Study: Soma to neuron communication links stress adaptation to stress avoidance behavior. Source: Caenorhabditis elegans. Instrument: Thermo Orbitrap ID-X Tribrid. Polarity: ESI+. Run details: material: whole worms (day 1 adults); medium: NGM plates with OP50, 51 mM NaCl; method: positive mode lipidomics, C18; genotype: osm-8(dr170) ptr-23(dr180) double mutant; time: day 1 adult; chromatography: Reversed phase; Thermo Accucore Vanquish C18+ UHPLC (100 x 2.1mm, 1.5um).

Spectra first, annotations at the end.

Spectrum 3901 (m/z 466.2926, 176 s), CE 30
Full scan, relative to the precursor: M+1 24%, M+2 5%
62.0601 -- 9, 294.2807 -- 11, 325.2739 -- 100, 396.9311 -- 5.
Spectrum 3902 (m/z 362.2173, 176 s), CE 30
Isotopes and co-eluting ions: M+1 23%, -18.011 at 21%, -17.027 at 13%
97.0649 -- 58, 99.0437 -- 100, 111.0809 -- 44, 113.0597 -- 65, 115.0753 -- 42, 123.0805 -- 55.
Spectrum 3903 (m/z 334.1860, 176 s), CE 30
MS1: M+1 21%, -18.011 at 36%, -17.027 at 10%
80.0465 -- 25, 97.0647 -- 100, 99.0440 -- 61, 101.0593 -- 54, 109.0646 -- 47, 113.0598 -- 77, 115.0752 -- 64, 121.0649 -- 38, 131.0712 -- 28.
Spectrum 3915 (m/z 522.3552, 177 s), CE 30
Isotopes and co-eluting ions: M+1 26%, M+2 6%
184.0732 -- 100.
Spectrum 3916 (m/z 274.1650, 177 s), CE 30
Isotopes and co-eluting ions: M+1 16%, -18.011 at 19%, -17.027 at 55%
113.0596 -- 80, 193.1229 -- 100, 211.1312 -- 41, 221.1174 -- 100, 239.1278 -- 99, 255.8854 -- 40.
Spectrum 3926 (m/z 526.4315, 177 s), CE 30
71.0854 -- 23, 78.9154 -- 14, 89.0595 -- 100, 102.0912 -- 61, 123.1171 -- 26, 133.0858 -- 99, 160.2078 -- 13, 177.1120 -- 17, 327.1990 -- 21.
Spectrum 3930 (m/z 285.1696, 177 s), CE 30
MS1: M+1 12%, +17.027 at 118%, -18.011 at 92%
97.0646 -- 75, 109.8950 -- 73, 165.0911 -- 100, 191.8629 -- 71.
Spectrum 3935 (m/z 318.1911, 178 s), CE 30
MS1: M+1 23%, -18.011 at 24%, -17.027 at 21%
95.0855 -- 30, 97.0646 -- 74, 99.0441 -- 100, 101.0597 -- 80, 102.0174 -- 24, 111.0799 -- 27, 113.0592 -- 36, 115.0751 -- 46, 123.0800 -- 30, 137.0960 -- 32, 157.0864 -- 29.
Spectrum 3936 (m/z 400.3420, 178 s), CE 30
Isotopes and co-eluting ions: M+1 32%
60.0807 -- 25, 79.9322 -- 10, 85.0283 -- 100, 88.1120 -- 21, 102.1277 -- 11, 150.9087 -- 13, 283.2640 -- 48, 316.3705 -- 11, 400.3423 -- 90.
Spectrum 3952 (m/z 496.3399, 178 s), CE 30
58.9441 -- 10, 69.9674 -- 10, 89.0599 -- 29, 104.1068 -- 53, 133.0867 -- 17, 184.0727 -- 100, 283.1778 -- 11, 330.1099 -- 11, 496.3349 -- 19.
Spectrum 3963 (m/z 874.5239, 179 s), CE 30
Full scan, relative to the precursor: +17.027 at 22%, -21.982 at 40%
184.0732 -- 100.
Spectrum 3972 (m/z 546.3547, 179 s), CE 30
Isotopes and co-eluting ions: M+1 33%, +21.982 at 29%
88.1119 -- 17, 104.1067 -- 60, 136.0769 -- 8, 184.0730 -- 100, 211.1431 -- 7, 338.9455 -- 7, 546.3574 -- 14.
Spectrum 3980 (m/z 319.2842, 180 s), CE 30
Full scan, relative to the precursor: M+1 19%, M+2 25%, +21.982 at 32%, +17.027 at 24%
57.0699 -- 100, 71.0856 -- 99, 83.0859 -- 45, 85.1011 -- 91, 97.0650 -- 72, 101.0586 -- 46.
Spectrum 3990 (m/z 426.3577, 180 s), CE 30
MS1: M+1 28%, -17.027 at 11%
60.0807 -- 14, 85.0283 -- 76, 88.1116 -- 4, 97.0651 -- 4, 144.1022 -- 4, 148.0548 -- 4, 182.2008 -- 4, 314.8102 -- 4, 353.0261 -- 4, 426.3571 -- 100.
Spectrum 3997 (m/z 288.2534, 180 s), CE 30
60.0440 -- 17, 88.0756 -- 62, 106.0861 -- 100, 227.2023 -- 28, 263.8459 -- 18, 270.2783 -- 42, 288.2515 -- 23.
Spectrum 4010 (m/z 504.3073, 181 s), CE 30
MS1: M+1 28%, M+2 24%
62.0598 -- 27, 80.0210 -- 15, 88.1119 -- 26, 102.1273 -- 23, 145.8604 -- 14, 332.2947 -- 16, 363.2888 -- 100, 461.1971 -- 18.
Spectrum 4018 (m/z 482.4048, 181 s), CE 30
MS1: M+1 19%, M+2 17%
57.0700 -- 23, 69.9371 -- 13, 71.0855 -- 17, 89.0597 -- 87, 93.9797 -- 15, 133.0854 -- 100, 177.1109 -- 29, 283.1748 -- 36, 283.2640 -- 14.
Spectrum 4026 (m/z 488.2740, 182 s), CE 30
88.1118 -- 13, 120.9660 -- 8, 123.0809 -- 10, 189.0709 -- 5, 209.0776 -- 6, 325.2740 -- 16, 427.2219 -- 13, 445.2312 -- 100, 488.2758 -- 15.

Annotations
3901 (466.2926): Composition C22H45NO7P+; not identified further. Class: Glycerophospholipids.
Peak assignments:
325.2739 C20H37O3+
62.0601 C2H8NO+
3902 (362.2173): Composition C17H32NO7+; not identified further.
Peak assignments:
123.0805 C8H11O+
115.0753 C6H11O2+
113.0597 C6H9O2+
111.0809 C7H11O+
99.0437 C5H7O2+
97.0649 C6H9O+
3903 (334.1860): Composition C15H28NO7+; not identified further.
Peak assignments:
121.0649 C8H9O+
115.0752 C6H11O2+
113.0598 C6H9O2+
109.0646 C7H9O+
101.0593 C5H9O2+
99.0440 C5H7O2+
97.0647 C6H9O+
3915 (522.3552): Composition C26H53NO7P+; not identified further. Class: Glycerophospholipids.
Peak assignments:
184.0732 C5H15NO4P+
3916 (274.1650): Likely formula C13H20O5 ([M+NH4]+, ion C13H24NO5+).
Peak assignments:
239.1278 C13H19O4+
221.1174 C13H17O3+
193.1229 C12H17O2+
113.0596 C6H9O2+
3926 (526.4315): Composition C27H60NO8+; not identified further. Class: Organooxygen compounds.
Peak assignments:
123.1171 C9H15+
71.0854 C5H11+
3930 (285.1696): Composition C15H25O5+; not identified further.
Peak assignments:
165.0911 C10H13O2+
97.0646 C6H9O+
3935 (318.1911): Composition C15H28NO6+; not identified further.
Peak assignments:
157.0864 C8H13O3+
137.0960 C9H13O+
123.0800 C8H11O+
115.0751 C6H11O2+
113.0592 C6H9O2+
111.0799 C7H11O+
101.0597 C5H9O2+
99.0441 C5H7O2+
97.0646 C6H9O+
95.0855 C7H11+
3936 (400.3420): Composition C23H46NO4+; not identified further. Class: Fatty Acyls.
Peak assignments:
400.3423 precursor
102.1277 C6H16N+
88.1120 C5H14N+
85.0283 C4H5O2+
60.0807 C3H10N+
3952 (496.3399): Composition C24H51NO7P+; not identified further. Class: Glycerophospholipids.
Peak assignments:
496.3349 precursor
184.0727 C5H15NO4P+
104.1068 C5H14NO+
3963 (874.5239): Unassigned.
3972 (546.3547): Lipid: LPC 20:3 (C28H52NO7P, [M+H]+).
Peak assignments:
546.3574 precursor
184.0730 C5H15NO4P+
104.1067 C5H14NO+
88.1119 C5H14N+
3980 (319.2842): Likely formula C18H38O4 ([M+H]+, ion C18H39O4+).
Peak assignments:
101.0586 C5H9O2+
97.0650 C6H9O+
85.1011 C6H13+
83.0859 C6H11+
71.0856 C5H11+
57.0699 C4H9+
3990 (426.3577): Composition C25H48NO4+; not identified further. Class: Fatty Acyls.
Peak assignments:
426.3571 precursor
144.1022 C7H14NO2+
97.0651 C6H9O+
88.1116 C5H14N+
85.0283 C4H5O2+
60.0807 C3H10N+
3997 (288.2534): [M+H]+ of C16H33NO3: Lauryl diethanolamide, CCCCCCCCCCCC(=O)N(CCO)CCO, or an isomer much like it. Class: Fatty Acyls.
Possible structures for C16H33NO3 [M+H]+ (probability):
15% Lauryl diethanolamide, CCCCCCCCCCCC(=O)N(CCO)CCO
85% other
Peak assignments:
288.2515 precursor
106.0861 C4H12NO2+
88.0756 C4H10NO+
60.0440 C2H6NO+
4010 (504.3073): Level 3: LPE 20:3 | C25H46NO7P | [M+H]+.
Peak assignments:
363.2888 C23H39O3+
332.2947 C22H38NO+
102.1273 C6H16N+
88.1119 C5H14N+
62.0598 C2H8NO+
4018 (482.4048): Likely formula C25H52O7 ([M+NH4]+, ion C25H56NO7+). Class: Organooxygen compounds.
Possible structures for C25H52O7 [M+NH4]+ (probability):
28% CCCCCCCCCCCCCOCCOCCOCCOCCOCCOCCO
6% CCCCCCCCCCCC(C)OCCOCCOCCOCCOCCOCCO (in silico)
66% other
Peak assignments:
283.1748 C12H27O7+
71.0855 C5H11+
57.0700 C4H9+
4026 (488.2740): Likely formula C22H44NO7P ([M+Na]+, ion C22H44NNaO7P+). Class: Glycerophospholipids.
Peak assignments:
488.2758 precursor
445.2312 C20H39NaO7P+
427.2219 C20H37NaO6P+
325.2740 C20H37O3+
209.0776 C9H14NaO4+
123.0809 C8H11O+
88.1118 C5H14N+
